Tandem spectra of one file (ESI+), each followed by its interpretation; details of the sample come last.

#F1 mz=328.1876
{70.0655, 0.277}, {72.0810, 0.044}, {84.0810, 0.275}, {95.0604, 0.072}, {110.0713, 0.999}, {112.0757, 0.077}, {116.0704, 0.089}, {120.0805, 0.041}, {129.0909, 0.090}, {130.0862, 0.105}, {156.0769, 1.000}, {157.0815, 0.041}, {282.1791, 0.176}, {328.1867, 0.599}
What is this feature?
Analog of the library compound (CCCCC(=O)NC(Cc1c[nH]cn1)C(=O)O); mass difference +88.0524, +C4H8O2. Likely C15H25N3O5, observed as [M+H]+. The scaffold is a hypothesis. Observed at 28 s.
Assigned peaks: 72.0810: C4H10N+ | 84.0810: C5H10N+ | 95.0604: C5H7N2+ | 110.0713: C5H8N3+ | 120.0805: C8H10N+ | 156.0769: C6H10N3O2+ | 328.1867: C15H26N3O5+ precursor

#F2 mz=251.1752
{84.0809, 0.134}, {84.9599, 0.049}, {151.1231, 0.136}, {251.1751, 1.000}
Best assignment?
Composition C14H23N2O2+; not identified further. (p = 0.93). Observed at 121 s.
Assigned peaks: 84.0809: C5H10N+ | 151.1231: C9H15N2+ | 251.1751: C14H23N2O2+ precursor

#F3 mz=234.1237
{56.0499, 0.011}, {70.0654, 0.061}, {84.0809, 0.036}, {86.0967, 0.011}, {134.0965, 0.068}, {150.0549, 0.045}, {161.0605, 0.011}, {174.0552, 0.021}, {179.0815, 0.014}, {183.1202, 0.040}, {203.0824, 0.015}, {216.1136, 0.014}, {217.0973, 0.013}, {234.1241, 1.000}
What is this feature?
Composition C12H16N3O2+; not identified further. (p = 0.97). Observed at 136 s.
Assigned peaks: 56.0499: C3H6N+ | 70.0654: C4H8N+ | 84.0809: C5H10N+ | 86.0967: C5H12N+ | 134.0965: C9H12N+ | 150.0549: C8H8NO2+ (C4H8N2 lost) | 161.0605: C10H9O2+ (C2H7N3 lost) | 174.0552: C10H8NO2+ (C2H8N2 lost) | 179.0815: C9H11N2O2+ (C3H5N lost) | 203.0824: C11H11N2O2+ (CH5N lost) | 216.1136: C12H14N3O+ (H2O lost) | 217.0973: C12H13N2O2+ (NH3 lost) | 234.1241: C12H16N3O2+ precursor

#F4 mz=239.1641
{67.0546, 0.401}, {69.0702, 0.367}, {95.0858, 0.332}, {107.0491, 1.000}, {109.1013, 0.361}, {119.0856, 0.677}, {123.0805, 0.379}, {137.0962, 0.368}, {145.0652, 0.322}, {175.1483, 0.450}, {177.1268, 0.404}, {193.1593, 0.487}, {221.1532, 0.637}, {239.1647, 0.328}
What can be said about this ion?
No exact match. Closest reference: 1-methyl-4-(6-methylhept-5-en-2-yl)-2,3-dioxabicyclo[2.2.2]oct-5-ene, CC(C)=CCCC(C)C12C=CC(C)(CC1)OO2 ([M+H]+ 237.1849), shifted by +1.9793 (+O -CH2). So [M+H]+ of C14H22O3. Treat the relationship as a lead only. Observed at 203 s.
Assigned peaks: 67.0546: C5H7+ | 69.0702: C5H9+ | 95.0858: C7H11+ | 107.0491: C7H7O+ | 109.1013: C8H13+ | 119.0856: C9H11+ | 123.0805: C8H11O+ | 137.0962: C9H13O+ | 175.1483: C13H19+ (CH2O2 + H2O lost) | 177.1268: C12H17O+ (C2H6O2 lost) | 193.1593: C13H21O+ (CH2O2 lost) | 221.1532: C14H21O2+ (H2O lost) | 239.1647: C14H23O3+ precursor

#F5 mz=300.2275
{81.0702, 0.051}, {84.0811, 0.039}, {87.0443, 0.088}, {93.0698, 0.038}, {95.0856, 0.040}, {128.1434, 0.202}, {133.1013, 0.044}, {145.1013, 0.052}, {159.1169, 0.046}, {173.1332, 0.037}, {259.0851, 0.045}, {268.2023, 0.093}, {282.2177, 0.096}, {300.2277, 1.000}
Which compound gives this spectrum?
Formula C15H29N3O3 ([M+H]+), rings plus double bonds: 3. No structure assigned. Observed at 247 s.
Assigned peaks: 81.0702: C6H9+ | 84.0811: C5H10N+ | 87.0443: C4H7O2+ | 93.0698: C7H9+ | 95.0856: C7H11+ | 128.1434: C8H18N+ | 133.1013: C10H13+ | 145.1013: C11H13+ | 159.1169: C12H15+ | 173.1332: C13H17+ | 268.2023: C14H26N3O2+ (CH4O lost) | 282.2177: C15H28N3O2+ (H2O lost) | 300.2277: C15H30N3O3+ precursor

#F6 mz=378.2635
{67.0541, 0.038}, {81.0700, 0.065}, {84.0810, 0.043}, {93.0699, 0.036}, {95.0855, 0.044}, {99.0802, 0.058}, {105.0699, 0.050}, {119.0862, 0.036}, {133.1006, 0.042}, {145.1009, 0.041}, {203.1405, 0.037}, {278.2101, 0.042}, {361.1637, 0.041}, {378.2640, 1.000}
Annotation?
Composition C22H36NO4+; not identified further. (p = 0.90). Observed at 247 s.
Assigned peaks: 67.0541: C5H7+ | 81.0700: C6H9+ | 84.0810: C5H10N+ | 93.0699: C7H9+ | 95.0855: C7H11+ | 99.0802: C6H11O+ | 105.0699: C8H9+ | 119.0862: C9H11+ | 133.1006: C10H13+ | 145.1009: C11H13+ | 378.2640: C22H36NO4+ precursor

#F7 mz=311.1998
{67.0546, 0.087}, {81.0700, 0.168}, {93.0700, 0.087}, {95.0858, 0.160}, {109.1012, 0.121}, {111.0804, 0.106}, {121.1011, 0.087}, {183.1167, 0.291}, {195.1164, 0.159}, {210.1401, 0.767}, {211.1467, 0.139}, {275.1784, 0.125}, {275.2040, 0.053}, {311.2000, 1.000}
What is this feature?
Composition C21H27O2+; not identified further. (p = 0.93). Observed at 278 s.
Assigned peaks: 67.0546: C5H7+ | 81.0700: C6H9+ | 93.0700: C7H9+ | 95.0858: C7H11+ | 109.1012: C8H13+ | 111.0804: C7H11O+ | 121.1011: C9H13+ | 183.1167: C14H15+ | 195.1164: C15H15+ | 210.1401: C16H18+• | 275.1784: C21H23+ (2 H2O lost) | 311.2000: C21H27O2+ precursor

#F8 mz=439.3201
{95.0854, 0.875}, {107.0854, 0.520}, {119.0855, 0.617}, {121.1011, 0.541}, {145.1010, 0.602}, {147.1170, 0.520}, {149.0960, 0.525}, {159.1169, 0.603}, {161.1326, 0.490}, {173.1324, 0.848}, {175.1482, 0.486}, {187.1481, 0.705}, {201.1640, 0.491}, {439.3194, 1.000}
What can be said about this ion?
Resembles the [M+H-H2O]+ spectrum of 9-acetyl-17-hydroxy-10,14-dimethyl-20-oxahexacyclo[11.9.0.0<2,10>.0<4,9>.0<14, 19>.0<19,21>]docosane (CC(=O)C12CCCCC1CC1C3CC4OC45CC(O)CCC5(C)C3CCC12C, m/z 369.2788); the precursor differs by +C4H6O. That gives C29H43O3+. The formula is firmer than the structure. Observed at 294 s.
Assigned peaks: 95.0854: C7H11+ | 107.0854: C8H11+ | 119.0855: C9H11+ | 121.1011: C9H13+ | 145.1010: C11H13+ | 147.1170: C11H15+ | 149.0960: C10H13O+ | 159.1169: C12H15+ | 161.1326: C12H17+ | 173.1324: C13H17+ | 175.1482: C13H19+ | 187.1481: C14H19+ | 201.1640: C15H21+ | 439.3194: C29H43O3+ precursor

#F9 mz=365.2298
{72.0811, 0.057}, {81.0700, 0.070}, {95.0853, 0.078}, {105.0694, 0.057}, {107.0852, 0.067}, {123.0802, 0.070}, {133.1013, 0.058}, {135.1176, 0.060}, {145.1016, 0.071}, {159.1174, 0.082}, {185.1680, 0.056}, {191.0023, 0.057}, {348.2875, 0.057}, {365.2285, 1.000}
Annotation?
Composition C19H34NaO5+; not identified further. Another ion of the same compound would help confirm this. (p = 0.92). Observed at 316 s.
Assigned peaks: 81.0700: C6H9+ | 95.0853: C7H11+ | 105.0694: C8H9+ | 107.0852: C8H11+ | 123.0802: C8H11O+ | 133.1013: C10H13+ | 135.1176: C10H15+ | 145.1016: C11H13+ | 159.1174: C12H15+ | 365.2285: C19H34NaO5+ precursor

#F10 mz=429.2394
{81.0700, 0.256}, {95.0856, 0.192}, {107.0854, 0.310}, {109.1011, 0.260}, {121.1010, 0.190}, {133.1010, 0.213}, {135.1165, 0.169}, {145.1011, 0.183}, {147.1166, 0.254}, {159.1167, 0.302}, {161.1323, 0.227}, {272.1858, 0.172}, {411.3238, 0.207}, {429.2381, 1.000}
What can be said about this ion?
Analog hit: 3Beta-Hydroxy-23,24-Bisnorchol-5-Enic Acid | CC(C(=O)O)C1CCC2C3CC=C4CC(O)CCC4(C)C3CCC12C | [M+K]+ | delta +44.0262 | +C2H4O. That gives C24H38O4 ([M+K]+). Treat the relationship as a lead only. Observed at 326 s.
Assigned peaks: 81.0700: C6H9+ | 95.0856: C7H11+ | 107.0854: C8H11+ | 109.1011: C8H13+ | 121.1010: C9H13+ | 133.1010: C10H13+ | 135.1165: C10H15+ | 145.1011: C11H13+ | 147.1166: C11H15+ | 159.1167: C12H15+ | 161.1323: C12H17+ | 429.2381: C24H38KO4+ precursor

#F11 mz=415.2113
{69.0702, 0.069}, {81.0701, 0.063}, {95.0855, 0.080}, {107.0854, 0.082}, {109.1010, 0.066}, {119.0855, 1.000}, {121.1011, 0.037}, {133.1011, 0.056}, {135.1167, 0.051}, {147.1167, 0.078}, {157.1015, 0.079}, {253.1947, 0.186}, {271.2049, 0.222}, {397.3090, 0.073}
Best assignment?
Composition C24H31O6+; not identified further. (p = 0.93). Observed at 354 s.
Assigned peaks: 69.0702: C5H9+ | 81.0701: C6H9+ | 95.0855: C7H11+ | 107.0854: C8H11+ | 109.1010: C8H13+ | 119.0855: C9H11+ | 133.1011: C10H13+ | 135.1167: C10H15+ | 147.1167: C11H15+ | 157.1015: C12H13+ | 253.1947: C19H25+ | 271.2049: C19H27O+

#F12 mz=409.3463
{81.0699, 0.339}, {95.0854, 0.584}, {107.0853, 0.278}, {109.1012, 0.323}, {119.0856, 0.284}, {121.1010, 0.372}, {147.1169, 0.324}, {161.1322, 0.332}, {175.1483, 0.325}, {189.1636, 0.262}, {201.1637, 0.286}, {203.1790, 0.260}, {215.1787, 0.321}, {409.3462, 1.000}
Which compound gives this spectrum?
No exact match. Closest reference: 24-oxocholesterol (LMST01010133), CC(C)C(=O)CCC(C)C1CCC2C3CC=C4CC(O)CCC4(C)C3CCC12C ([M+H-H2O]+ 383.3308), shifted by +26.0157 (+C2H2). That gives C29H45O+. Probably C2H2 more (two carbons and a double bond); the site is not known. The formula is firmer than the structure. Observed at 385 s.
Assigned peaks: 81.0699: C6H9+ | 95.0854: C7H11+ | 107.0853: C8H11+ | 109.1012: C8H13+ | 119.0856: C9H11+ | 121.1010: C9H13+ | 147.1169: C11H15+ | 161.1322: C12H17+ | 175.1483: C13H19+ | 189.1636: C14H21+ | 201.1637: C15H21+ | 203.1790: C15H23+ | 215.1787: C16H23+ | 409.3462: C29H45O+ precursor

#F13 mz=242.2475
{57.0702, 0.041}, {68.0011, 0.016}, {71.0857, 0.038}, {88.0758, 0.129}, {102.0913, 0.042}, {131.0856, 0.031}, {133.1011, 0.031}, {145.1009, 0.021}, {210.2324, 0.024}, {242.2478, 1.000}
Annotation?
C15H32NO+; most likely C15H31NO as [M+H]+. No structure assigned. (p = 0.95). Observed at 429 s.
Chance of each structure for C15H31NO [M+H]+: Pentadecanamide, CCCCCCCCCCCCCCC(N)=O: 19% | 4-undecylmorpholine, CCCCCCCCCCCN1CCOCC1: 18% | none of these: 63%
Assigned peaks: 57.0702: C4H9+ | 71.0857: C5H11+ | 88.0758: C4H10NO+ | 102.0913: C5H12NO+ | 242.2478: C15H32NO+ precursor

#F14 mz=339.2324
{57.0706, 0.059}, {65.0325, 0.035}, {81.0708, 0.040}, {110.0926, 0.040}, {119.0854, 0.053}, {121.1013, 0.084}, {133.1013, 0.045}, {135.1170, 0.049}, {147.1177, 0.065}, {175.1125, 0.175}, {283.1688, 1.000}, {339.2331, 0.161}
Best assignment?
Composition C23H31O2+; not identified further. (p = 0.92). Observed at 445 s.
Assigned peaks: 57.0706: C4H9+ | 81.0708: C6H9+ | 119.0854: C9H11+ | 121.1013: C9H13+ | 133.1013: C10H13+ | 135.1170: C10H15+ | 147.1177: C11H15+ | 175.1125: C12H15O+ | 283.1688: C19H23O2+ (C4H8 lost) | 339.2331: C23H31O2+ precursor

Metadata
Sample origin: Mus musculus
MS platform: Q Exactive
Study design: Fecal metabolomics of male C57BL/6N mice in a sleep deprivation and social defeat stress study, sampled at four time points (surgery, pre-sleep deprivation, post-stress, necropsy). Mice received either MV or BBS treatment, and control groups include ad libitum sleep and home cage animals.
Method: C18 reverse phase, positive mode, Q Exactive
Extract: methanol-water (1:1)
Strain: C57BL/6N
Sleep: ad libitum
Time: necropsy
Treatment: MV
Latitude and longitude as deposited: 42.06 N, 87.67 W
Material: stool
Data set: ONR Primary - Stool
Repository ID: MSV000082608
